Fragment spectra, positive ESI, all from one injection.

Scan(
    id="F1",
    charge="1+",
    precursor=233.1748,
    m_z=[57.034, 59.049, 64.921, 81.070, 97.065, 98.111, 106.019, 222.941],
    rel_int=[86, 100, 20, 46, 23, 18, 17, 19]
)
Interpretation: The ion is C12H25O4+. tR 0.6 min. Collision energy 35.
Candidates, with the chance of each: C=CCOCC(C)OCC(C)OCC(C)O as [M+H]+ 5% | Tetrapropylene glycol, CC(O)COC(C)COC(C)COC(C)CO as [M+H-H2O]+ 5% | something else 90%
Fragment ions: 97.065 = C6H9O+ (C6H16O3 lost) | 81.070 = C6H9+ (C6H16O4 lost) | 59.049 = C3H7O+ (C9H18O3 lost) | 57.034 = C3H5O+ (C9H20O3 lost)

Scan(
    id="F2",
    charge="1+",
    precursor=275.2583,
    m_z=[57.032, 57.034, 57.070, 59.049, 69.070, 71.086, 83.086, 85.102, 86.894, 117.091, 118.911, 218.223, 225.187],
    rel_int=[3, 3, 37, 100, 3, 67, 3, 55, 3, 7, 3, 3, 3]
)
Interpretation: C16H35O3+; most likely C16H34O3 as [M+H]+. No structure assigned. tR 0.5 min. Collision energy 35.
Candidates for C16H34O3 [M+H]+, with the chance of each: 1-(1-decoxypropan-2-yloxy)propan-2-ol, CCCCCCCCCCOCC(C)OCC(C)O 11% | CC(C)CCCC(C)CCOCC(C)OCC(C)O (in silico) 8% | something else 81%
Fragment ions: 117.091 = C6H13O2+ (C10H22O lost) | 85.102 = C6H13+ (C10H22O3 lost) | 71.086 = C5H11+ | 59.049 = C3H7O+ | 57.070 = C4H9+

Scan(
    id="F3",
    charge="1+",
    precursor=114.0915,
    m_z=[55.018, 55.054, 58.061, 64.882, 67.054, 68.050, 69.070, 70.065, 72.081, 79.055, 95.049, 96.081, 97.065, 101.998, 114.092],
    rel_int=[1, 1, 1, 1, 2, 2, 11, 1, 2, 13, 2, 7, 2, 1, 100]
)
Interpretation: The ion is C6H12NO+. tR 0.5 min. Collision energy 35.
Fragment ions: 114.092 = C6H12NO+ (precursor) | 97.065 = C6H9O+ (NH3 lost) | 96.081 = C6H10N+ (H2O lost) | 79.055 = C6H7+ (H2O + NH3 lost) | 72.081 = C4H10N+ (C2H2O lost) | 70.065 = C4H8N+ (C2H4O lost) | 69.070 = C5H9+ (CH3NO lost) | 68.050 = C4H6N+ (C2H6O lost) | 67.054 = C5H7+ (CH5NO lost) | 55.054 = C4H7+ (C2H5NO lost) | 55.018 = C3H3O+ (C3H9N lost)

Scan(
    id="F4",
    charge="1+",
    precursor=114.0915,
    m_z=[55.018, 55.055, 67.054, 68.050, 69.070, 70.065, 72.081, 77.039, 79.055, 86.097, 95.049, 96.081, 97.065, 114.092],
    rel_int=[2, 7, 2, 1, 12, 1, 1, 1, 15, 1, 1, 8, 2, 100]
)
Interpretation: The ion is C6H12NO+. tR 0.5 min. Collision energy 35.
Fragment ions: 114.092 = C6H12NO+ (precursor) | 97.065 = C6H9O+ (NH3 lost) | 96.081 = C6H10N+ (H2O lost) | 86.097 = C5H12N+ (CO lost) | 79.055 = C6H7+ (H2O + NH3 lost) | 72.081 = C4H10N+ (C2H2O lost) | 70.065 = C4H8N+ (C2H4O lost) | 69.070 = C5H9+ (CH3NO lost) | 68.050 = C4H6N+ (C2H6O lost) | 67.054 = C5H7+ (CH5NO lost) | 55.055 = C4H7+ (C2H5NO lost) | 55.018 = C3H3O+ (C3H9N lost)

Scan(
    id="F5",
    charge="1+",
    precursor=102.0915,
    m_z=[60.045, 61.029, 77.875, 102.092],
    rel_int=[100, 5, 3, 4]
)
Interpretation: The ion is C5H12NO+. tR 0.5 min. Collision energy 35.
Fragment ions: 102.092 = C5H12NO+ (precursor) | 60.045 = C2H6NO+ (C3H6 lost)

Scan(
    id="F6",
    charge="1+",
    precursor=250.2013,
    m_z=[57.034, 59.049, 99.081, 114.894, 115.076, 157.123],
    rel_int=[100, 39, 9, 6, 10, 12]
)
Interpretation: Best ion formula, uncertain: C12H28NO4+. tR 0.6 min. Collision energy 35.
Fragment ions: 157.123 = C9H17O2+ (C3H11NO2 lost) | 115.076 = C6H11O2+ (C6H17NO2 lost) | 99.081 = C6H11O+ (C6H17NO3 lost) | 59.049 = C3H7O+ (C9H21NO3 lost) | 57.034 = C3H5O+ (C9H23NO3 lost)

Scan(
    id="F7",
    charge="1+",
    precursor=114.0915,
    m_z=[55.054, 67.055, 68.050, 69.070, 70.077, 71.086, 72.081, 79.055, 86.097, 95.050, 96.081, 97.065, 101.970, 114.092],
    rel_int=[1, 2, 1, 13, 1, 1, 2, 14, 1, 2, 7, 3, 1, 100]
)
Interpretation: The ion is C6H12NO+. tR 0.4 min. Collision energy 35.
Fragment ions: 114.092 = C6H12NO+ (precursor) | 97.065 = C6H9O+ (NH3 lost) | 96.081 = C6H10N+ (H2O lost) | 86.097 = C5H12N+ (CO lost) | 79.055 = C6H7+ (H2O + NH3 lost) | 72.081 = C4H10N+ (C2H2O lost) | 71.086 = C5H11+ (HNCO lost) | 69.070 = C5H9+ (CH3NO lost) | 68.050 = C4H6N+ (C2H6O lost) | 67.055 = C5H7+ (CH5NO lost) | 55.054 = C4H7+ (C2H5NO lost)

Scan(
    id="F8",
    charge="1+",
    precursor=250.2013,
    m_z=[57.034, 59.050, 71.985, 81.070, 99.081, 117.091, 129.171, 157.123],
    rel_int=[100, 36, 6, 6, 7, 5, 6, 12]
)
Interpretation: Best ion formula, uncertain: C12H28NO4+. tR 0.4 min. Collision energy 35.
Fragment ions: 157.123 = C9H17O2+ (C3H11NO2 lost) | 117.091 = C6H13O2+ (C6H15NO2 lost) | 99.081 = C6H11O+ (C6H17NO3 lost) | 81.070 = C6H9+ (C6H19NO4 lost) | 59.050 = C3H7O+ (C9H21NO3 lost) | 57.034 = C3H5O+ (C9H23NO3 lost)

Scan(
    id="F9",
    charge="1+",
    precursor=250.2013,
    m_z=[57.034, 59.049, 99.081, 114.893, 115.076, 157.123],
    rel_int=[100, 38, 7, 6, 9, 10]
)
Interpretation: Best ion formula, uncertain: C12H28NO4+. tR 0.5 min. Collision energy 35.
Fragment ions: 157.123 = C9H17O2+ (C3H11NO2 lost) | 115.076 = C6H11O2+ (C6H17NO2 lost) | 99.081 = C6H11O+ (C6H17NO3 lost) | 59.049 = C3H7O+ (C9H21NO3 lost) | 57.034 = C3H5O+ (C9H23NO3 lost)

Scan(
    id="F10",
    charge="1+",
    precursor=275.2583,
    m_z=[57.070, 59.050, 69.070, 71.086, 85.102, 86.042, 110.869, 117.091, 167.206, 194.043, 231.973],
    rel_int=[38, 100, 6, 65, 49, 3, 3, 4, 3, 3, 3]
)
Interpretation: C16H35O3+; most likely C16H34O3 as [M+H]+. No structure assigned. tR 0.4 min. Collision energy 35.
Candidates for C16H34O3 [M+H]+, with the chance of each: 1-(1-decoxypropan-2-yloxy)propan-2-ol, CCCCCCCCCCOCC(C)OCC(C)O 11% | CC(C)CCCC(C)CCOCC(C)OCC(C)O (in silico) 8% | something else 81%
Fragment ions: 117.091 = C6H13O2+ (C10H22O lost) | 85.102 = C6H13+ (C10H22O3 lost) | 71.086 = C5H11+ | 69.070 = C5H9+ | 59.050 = C3H7O+ | 57.070 = C4H9+

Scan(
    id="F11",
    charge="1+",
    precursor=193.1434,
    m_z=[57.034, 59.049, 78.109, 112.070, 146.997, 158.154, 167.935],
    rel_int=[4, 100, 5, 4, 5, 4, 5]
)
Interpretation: C9H21O4+; most likely C9H20O4 as [M+H]+. No structure assigned. tR 0.6 min. Collision energy 35.
Candidates for C9H20O4 [M+H]+, with the chance of each: 2-[2-(2-hydroxypropoxy)propoxy]propan-1-ol, CC(O)COC(C)COC(C)CO 17% | 3-[3-(3-hydroxypropoxy)propoxy]propan-1-ol, OCCCOCCCOCCCO 17% | 1-[2-(2-hydroxypropoxy)propoxy]propan-2-ol, CC(O)COCC(C)OCC(C)O 5% | something else 61%
Fragment ions: 59.049 = C3H7O+ (C6H14O3 lost) | 57.034 = C3H5O+ (C6H16O3 lost)

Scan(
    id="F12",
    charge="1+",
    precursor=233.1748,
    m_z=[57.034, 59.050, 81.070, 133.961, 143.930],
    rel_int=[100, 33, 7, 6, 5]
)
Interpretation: The ion is C12H25O4+. tR 0.4 min. Collision energy 35.
Candidates, with the chance of each: C=CCOCC(C)OCC(C)OCC(C)O as [M+H]+ 5% | Tetrapropylene glycol, CC(O)COC(C)COC(C)COC(C)CO as [M+H-H2O]+ 5% | something else 90%
Fragment ions: 81.070 = C6H9+ (C6H16O4 lost) | 59.050 = C3H7O+ (C9H18O3 lost) | 57.034 = C3H5O+ (C9H20O3 lost)

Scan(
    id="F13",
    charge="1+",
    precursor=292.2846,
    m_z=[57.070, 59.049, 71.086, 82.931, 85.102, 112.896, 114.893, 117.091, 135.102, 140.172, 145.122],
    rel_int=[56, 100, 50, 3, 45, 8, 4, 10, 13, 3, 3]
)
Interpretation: C16H38NO3+; most likely C16H34O3 as [M+NH4]+. No structure assigned. tR 0.4 min. Collision energy 35.
Fragment ions: 135.102 = C6H15O3+ (C10H23N lost) | 117.091 = C6H13O2+ (C10H25NO lost) | 85.102 = C6H13+ | 71.086 = C5H11+ | 59.049 = C3H7O+ | 57.070 = C4H9+

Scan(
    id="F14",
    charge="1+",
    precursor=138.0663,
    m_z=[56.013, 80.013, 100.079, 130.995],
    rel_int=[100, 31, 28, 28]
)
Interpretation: The ion is C6H8N3O+. tR 0.5 min. Collision energy 35.
Candidates for C6H7N3O [M+H]+, with the chance of each: (4,6-diamino-1H-pyridin-2-ylidene)methanone, NC1=CC(=C=O)NC(N)=C1 7% | (2-amino-4-methyl-1H-pyrimidin-6-ylidene)methanone, CC1=CC(=C=O)NC(N)=N1 3% | something else 90%
Fragment ions: 80.013 = C4H2NO+ (C2H6N2 lost) | 56.013 = C2H2NO+ (C4H6N2 lost)

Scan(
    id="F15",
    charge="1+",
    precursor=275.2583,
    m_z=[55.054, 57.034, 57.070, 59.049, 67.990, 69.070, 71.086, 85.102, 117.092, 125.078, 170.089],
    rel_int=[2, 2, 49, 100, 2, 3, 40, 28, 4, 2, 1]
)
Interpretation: C16H35O3+; most likely C16H34O3 as [M+H]+. No structure assigned. tR 0.6 min. Collision energy 35.
Candidates for C16H34O3 [M+H]+, with the chance of each: 1-(1-decoxypropan-2-yloxy)propan-2-ol, CCCCCCCCCCOCC(C)OCC(C)O 11% | CC(C)CCCC(C)CCOCC(C)OCC(C)O (in silico) 8% | something else 81%
Fragment ions: 85.102 = C6H13+ (C10H22O3 lost) | 71.086 = C5H11+ | 59.049 = C3H7O+ | 57.070 = C4H9+

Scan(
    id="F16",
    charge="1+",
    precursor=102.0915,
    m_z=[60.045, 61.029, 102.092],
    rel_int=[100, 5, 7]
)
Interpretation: The ion is C5H12NO+. tR 0.4 min. Collision energy 35.
Fragment ions: 102.092 = C5H12NO+ (precursor) | 60.045 = C2H6NO+ (C3H6 lost)

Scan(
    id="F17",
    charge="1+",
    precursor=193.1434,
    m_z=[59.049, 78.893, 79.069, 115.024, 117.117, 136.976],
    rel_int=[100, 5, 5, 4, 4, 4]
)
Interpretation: The ion is C9H21O4+. tR 0.4 min. Collision energy 35.
Fragment ions: 59.049 = C3H7O+ (C6H14O3 lost)

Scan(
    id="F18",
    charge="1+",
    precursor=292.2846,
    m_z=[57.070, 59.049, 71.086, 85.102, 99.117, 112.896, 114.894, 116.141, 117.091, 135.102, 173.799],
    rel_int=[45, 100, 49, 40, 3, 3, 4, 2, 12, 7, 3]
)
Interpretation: C16H38NO3+; most likely C16H34O3 as [M+NH4]+. No structure assigned. tR 0.5 min. Collision energy 35.
Fragment ions: 135.102 = C6H15O3+ (C10H23N lost) | 117.091 = C6H13O2+ (C10H25NO lost) | 85.102 = C6H13+ | 71.086 = C5H11+ | 59.049 = C3H7O+ | 57.070 = C4H9+

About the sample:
Organism or sample type: Vibrio cholerae
Mass spectrometer: Thermo Fusion Orbitrap
Strain: N16961 background
Method: hilic pos
Material: bacterial cells
Project: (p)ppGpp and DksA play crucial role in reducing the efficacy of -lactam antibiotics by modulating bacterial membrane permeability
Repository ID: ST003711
